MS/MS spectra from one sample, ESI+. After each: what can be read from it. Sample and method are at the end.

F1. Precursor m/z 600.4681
89.0597 <100>[C4H9O2+] 133.0859 <53>[C6H13O3+] 177.1119 <12>[C8H17O4+] 192.1426 <4> 303.2154 <10> 310.7227 <4> 383.9119 <4> 489.0029 <5> 568.9631 <4>
-> Polidocanol, CCCCCCCCCCCCOCCOCCOCCOCCOCCOCCOCCOCCOCCO or a close isomer (C30H62O10, [M+NH4]+). Class: Organooxygen compounds. (p = 0.96). RT = 509 s.
Possible structures for C30H62O10 [M+NH4]+ (probability): Polidocanol, CCCCCCCCCCCCOCCOCCOCCOCCOCCOCCOCCOCCOCCO: 0.43 | none of these: 0.57

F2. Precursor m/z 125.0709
51.9715 <2> 84.0444 <38>[C4H6NO+] 111.1273 <3> 125.0710 <100>[C6H9N2O+ (precursor)]
-> Composition C6H9N2O+; not identified further. (p = 0.98). RT = 513 s

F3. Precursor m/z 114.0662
76.0257 <4> 77.9039 <4> 79.0541 <4> 86.0711 <13>[C3H8N3+] 114.0661 <100>[C4H8N3O+ (precursor)]
-> Ion C4H8N3O+, likely [M+H]+ of C4H7N3O; structure open. (p = 0.98). RT = 513 s.
Possible structures for C4H7N3O [M+H]+ (probability): Creatinine, CN1CC(=O)NC1=N: 0.30 | none of these: 0.70

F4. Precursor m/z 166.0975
87.0440 <6> 124.0870 <100>[C6H10N3+] 125.0709 <12>[C6H9N2O+] 148.0871 <7>[C8H10N3+] 166.0976 <72>[C8H12N3O+ (precursor)]
-> Composition C8H12N3O+; not identified further. Class: Organonitrogen compounds. (p = 1.00). RT = 514 s

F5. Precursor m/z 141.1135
58.0653 <7>[C3H8N+] 71.0604 <5>[C3H7N2+] 85.0760 <35>[C4H9N2+] 98.0713 <18>[C4H8N3+] 112.0869 <68>[C5H10N3+] 141.1135 <100>[C6H13N4+ (precursor)]
-> [M+H]+, C6H12N4, C1N2CN3CN1CN(C2)C3, Methenamine [level 2]. Belongs to Organoheterocyclic compounds > Triazinanes. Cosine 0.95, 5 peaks. RT = 515 s

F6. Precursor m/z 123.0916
80.0134 <10> 80.0494 <33>[C5H6N+] 105.8892 <10> 123.0917 <100>[C7H11N2+ (precursor)]
-> Ion C7H11N2+, likely [M+H]+ of C7H10N2; structure open. (p = 0.92). RT = 516 s.
Possible structures for C7H10N2 [M+H]+ (probability): N-methyl-N-(3-pyridylmethyl)amine, CNCc1cccnc1: 0.14 | none of these: 0.86

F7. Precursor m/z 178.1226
58.0653 <12>[C3H8N+] 62.9224 <5> 77.0184 <6> 91.0541 <6>[C7H7+] 119.0491 <39>[C8H7O+] 122.9981 <5> 130.8251 <5> 178.1226 <100>[C11H16NO+ (precursor)]
-> Composition C11H16NO+; not identified further. (p = 1.00). RT = 517 s.
Possible structures for C11H16NO [M]+ (probability): (3-formylphenyl)methyl-trimethylazanium, C[N+](C)(C)Cc1cccc(C=O)c1: 0.17 | (2-formylphenyl)methyl-trimethylazanium, C[N+](C)(C)Cc1ccccc1C=O: 0.17 | trimethyl(phenacyl)azanium, C[N+](C)(C)CC(=O)c1ccccc1: 0.16 | (4-formylphenyl)methyl-trimethylazanium, C[N+](C)(C)Cc1ccc(C=O)cc1: 0.04 | none of these: 0.46

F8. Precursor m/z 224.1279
58.0654 <9>[C3H8N+] 93.0700 <17>[C7H9+] 113.9637 <15> 121.0649 <16>[C8H9O+] 141.9588 <17> 155.9749 <10> 158.9573 <5> 159.9693 <12> 165.0548 <53>[C9H9O3+] 177.9565 <5> 200.9731 <9> 224.1283 <100>[C12H18NO3+ (precursor)]
-> Composition C12H18NO3+; not identified further. (p = 1.00). RT = 518 s

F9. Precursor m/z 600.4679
56.9023 <5> 89.0597 <100>[C4H9O2+] 98.1045 <5> 116.9991 <5> 125.8651 <5> 127.0893 <5> 133.0859 <63>[C6H13O3+] 177.1122 <15>[C8H17O4+] 303.2184 <6> 374.3509 <5> 374.9948 <6> 557.1727 <5>
-> Polidocanol, CCCCCCCCCCCCOCCOCCOCCOCCOCCOCCOCCOCCOCCO or a close isomer (C30H62O10, [M+NH4]+). Class: Organooxygen compounds. (p = 0.95). RT = 519 s.
Possible structures for C30H62O10 [M+NH4]+ (probability): Polidocanol, CCCCCCCCCCCCOCCOCCOCCOCCOCCOCCOCCOCCOCCO: 0.43 | none of these: 0.57

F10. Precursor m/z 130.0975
52.0467 <15> 57.0701 <60>[C4H9+] 59.0606 <19>[C2H7N2+] 65.9898 <15> 74.0965 <100>[C4H12N+] 75.0680 <14> 125.9092 <14>
-> Composition C5H12N3O+; not identified further. (p = 0.99). RT = 519 s

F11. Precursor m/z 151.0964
78.9589 <4> 89.0597 <100>[C4H9O2+] 100.0242 <12> 110.0090 <5> 128.0193 <26>
-> Ion C6H15O4+, likely [M+H]+ of C6H14O4; structure open. (p = 0.96). RT = 520 s.
Possible structures for C6H14O4 [M+H]+ (probability): Triethylene glycol, OCCOCCOCCO: 0.41 | none of these: 0.59

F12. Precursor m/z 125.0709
51.0479 <2> 56.0365 <2> 79.8894 <2> 83.0603 <4>[C4H7N2+] 83.8650 <2> 84.0444 <36>[C4H6NO+] 125.0709 <100>[C6H9N2O+ (precursor)]
-> Composition C6H9N2O+; not identified further. (p = 0.97). RT = 522 s

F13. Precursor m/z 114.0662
77.9087 <4> 86.0713 <10>[C3H8N3+] 96.0812 <5> 114.0662 <100>[C4H8N3O+ (precursor)]
-> Ion C4H8N3O+, likely [M+H]+ of C4H7N3O; structure open. (p = 0.98). RT = 522 s.
Possible structures for C4H7N3O [M+H]+ (probability): Creatinine, CN1CC(=O)NC1=N: 0.26 | none of these: 0.74

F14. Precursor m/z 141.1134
58.0653 <6>[C3H8N+] 71.0605 <5>[C3H7N2+] 85.0760 <32>[C4H9N2+] 98.0713 <17>[C4H8N3+] 112.0869 <67>[C5H10N3+] 141.1135 <100>[C6H13N4+ (precursor)]
-> [M+H]+ of Methenamine (C6H12N4); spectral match. C1N2CN3CN1CN(C2)C3 Isomers are not excluded. Class: Organoheterocyclic compounds > Triazinanes. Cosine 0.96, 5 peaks. RT = 524 s

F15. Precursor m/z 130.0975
50.0492 <21> 56.8955 <20> 57.0702 <58>[C4H9+] 59.0606 <34>[C2H7N2+] 74.0964 <100>[C4H12N+] 84.0809 <35> 84.9214 <26>
-> Composition C5H12N3O+; not identified further. (p = 0.99). RT = 529 s

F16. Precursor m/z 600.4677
51.0487 <4> 59.0626 <5> 65.9504 <5> 87.0441 <7>[C4H7O2+] 89.0597 <100>[C4H9O2+] 133.0859 <71>[C6H13O3+] 143.9207 <5> 177.1119 <19>[C8H17O4+] 292.1870 <5> 342.1879 <7> 353.7430 <5> 365.2993 <6> 515.9067 <6>
-> Polidocanol, CCCCCCCCCCCCOCCOCCOCCOCCOCCOCCOCCOCCOCCO or a close isomer (C30H62O10, [M+NH4]+). Class: Organooxygen compounds. (p = 0.96). RT = 529 s.
Possible structures for C30H62O10 [M+NH4]+ (probability): Polidocanol, CCCCCCCCCCCCOCCOCCOCCOCCOCCOCCOCCOCCOCCO: 0.43 | none of these: 0.57

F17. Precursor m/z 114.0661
61.0122 <4> 72.0445 <5>[C3H6NO+] 79.9018 <4> 86.0713 <10>[C3H8N3+] 114.0662 <100>[C4H8N3O+ (precursor)]
-> Ion C4H8N3O+, likely [M+H]+ of C4H7N3O; structure open. (p = 0.92). RT = 532 s.
Possible structures for C4H7N3O [M+H]+ (probability): Creatinine, Cn1cc(O)nc1N: 0.18 | none of these: 0.82

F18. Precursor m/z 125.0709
63.0483 <2> 73.0688 <2> 77.8937 <2> 78.0201 <2> 84.0444 <39>[C4H6NO+] 106.0198 <3> 125.0709 <100>[C6H9N2O+ (precursor)]
-> Composition C6H9N2O+; not identified further. (p = 0.96). RT = 532 s

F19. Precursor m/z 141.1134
58.0654 <7>[C3H8N+] 71.0604 <5>[C3H7N2+] 85.0760 <33>[C4H9N2+] 98.0713 <21>[C4H8N3+] 112.0870 <73>[C5H10N3+] 141.1135 <100>[C6H13N4+ (precursor)]
-> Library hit: Methenamine; C6H12N4; [M+H]+; C1N2CN3CN1CN(C2)C3. (Triazinanes). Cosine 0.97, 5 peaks. RT = 534 s

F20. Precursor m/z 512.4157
89.0597 <100>[C4H9O2+] 133.0860 <72>[C6H13O3+] 157.9190 <5> 177.1119 <10>[C8H17O4+] 327.1999 <7> 368.0170 <6>
-> Ion C26H58NO8+, likely [M+NH4]+ of C26H54O8; structure open. Class: Organooxygen compounds. (p = 0.96). RT = 537 s.
Possible structures for C26H54O8 [M+NH4]+ (probability): Dodecylheptaglycol, CCCCCCCCCCCCOCCOCCOCCOCCOCCOCCOCCO: 0.30 | CCCCCCCCCCC(C)OCCOCCOCCOCCOCCOCCOCCO (in silico): 0.05 | none of these: 0.65

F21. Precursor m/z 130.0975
57.0701 <81>[C4H9+] 59.0607 <24>[C2H7N2+] 74.0964 <100>[C4H12N+] 84.0807 <42> 96.8866 <24>
-> Ion C5H12N3O+, likely [M+H]+ of C5H11N3O; structure open. (p = 0.92). RT = 540 s

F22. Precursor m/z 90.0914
70.0652 <11> 72.0808 <100>[C4H10N+] 90.0914 <53>[C4H12NO+ (precursor)]
-> Ion C4H12NO+, likely [M+H]+ of C4H11NO; structure open. (p = 0.98). RT = 540 s.
Possible structures for C4H11NO [M+H]+ (probability): Dimethylethanolamine, CN(C)CCO: 0.41 | 2-(ethylamino)ethanol, CCNCCO: 0.08 | N-methylpropan-1-amine oxide, CCC[NH+](C)[O-]: 0.06 | none of these: 0.45

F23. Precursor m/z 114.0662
86.0712 <13>[C3H8N3+] 92.0139 <5> 96.0811 <7> 114.0662 <100>[C4H8N3O+ (precursor)]
-> Ion C4H8N3O+, likely [M+H]+ of C4H7N3O; structure open. (p = 0.97). RT = 541 s.
Possible structures for C4H7N3O [M+H]+ (probability): Creatinine, CN1CC(=O)NC1=N: 0.27 | none of these: 0.73

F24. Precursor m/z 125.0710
83.0603 <4>[C4H7N2+] 84.0445 <34>[C4H6NO+] 125.0710 <100>[C6H9N2O+ (precursor)]
-> Composition C6H9N2O+; not identified further. (p = 1.00). RT = 541 s

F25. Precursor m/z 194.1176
58.0653 <10>[C3H8N+] 78.0103 <2> 135.0441 <27>[C8H7O2+] 166.0878 <2> 194.1178 <100>[C11H16NO2+ (precursor)]
-> Ion C11H16NO2+, likely [M+H]+ of C11H15NO2; structure open. (p = 0.93). RT = 543 s.
Possible structures for C11H15NO2 [M+H]+ (probability): 1,3-Benzodioxolylbutanamine, CCC(N)Cc1ccc2c(c1)OCO2: 0.14 | none of these: 0.86

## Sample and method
Source: Komagataella phaffii
Mass spectrometer: Q Exactive HF
Preparation in this study: HILIC separation on ACQUITY UPLC BEH Amide column (2.1x100 mm, 1.7 um); A: water, 10 mM ammonium formate, 0.1% formic acid; B: 80% acetonitrile, same additives; Q Exactive HF, data-dependent MS/MS.
Carbon isotope: 12C (unlabelled)
Method: HILIC BEH Amide, positive mode, ddMS2, Q Exactive HF
Dataset: Komagataella phaffii metabolites BEH Amide 10mM HCOONH4 15min
MassIVE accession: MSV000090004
